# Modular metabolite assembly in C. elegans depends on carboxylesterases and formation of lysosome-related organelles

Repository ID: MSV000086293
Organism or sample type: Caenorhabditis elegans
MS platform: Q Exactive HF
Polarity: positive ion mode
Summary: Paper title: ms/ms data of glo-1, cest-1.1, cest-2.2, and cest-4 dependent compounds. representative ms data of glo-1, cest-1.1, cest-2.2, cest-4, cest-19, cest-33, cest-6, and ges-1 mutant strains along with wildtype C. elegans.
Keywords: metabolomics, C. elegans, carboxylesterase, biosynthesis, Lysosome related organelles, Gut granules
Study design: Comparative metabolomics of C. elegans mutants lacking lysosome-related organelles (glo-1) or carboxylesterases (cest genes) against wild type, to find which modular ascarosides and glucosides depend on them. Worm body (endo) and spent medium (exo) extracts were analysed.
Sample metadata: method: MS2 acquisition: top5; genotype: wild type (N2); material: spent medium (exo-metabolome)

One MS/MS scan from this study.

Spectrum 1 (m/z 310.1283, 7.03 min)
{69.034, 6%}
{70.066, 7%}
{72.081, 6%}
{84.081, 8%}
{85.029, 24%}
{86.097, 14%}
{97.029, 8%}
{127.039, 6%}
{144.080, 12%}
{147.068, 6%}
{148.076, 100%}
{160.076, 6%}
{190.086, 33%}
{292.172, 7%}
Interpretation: Likely formula C15H19NO6 ([M+H]+, ion C15H20NO6+).
Ranked candidates for C15H19NO6 [M+H]+: Cn1cc(OC2OC(CO)C(O)C(O)C2O)c2ccccc21 29% | Cc1cc2cccc(OC3OC(CO)C(O)C(O)C3O)c2[nH]1 15% | Cc1[nH]c2ccccc2c1OC1OC(CO)C(O)C(O)C1O 4% | other 52%
Annotated peaks: m/z 69.034 C4H5O+ | m/z 70.066 C4H8N+ | m/z 72.081 C4H10N+ | m/z 84.081 C5H10N+ | m/z 85.029 C4H5O2+ | m/z 86.097 C5H12N+ | m/z 97.029 C5H5O2+ | m/z 127.039 C6H7O3+ | m/z 144.080 C10H10N+ | m/z 148.076 C9H10NO+ | m/z 160.076 C10H10NO+ | m/z 190.086 C11H12NO2+
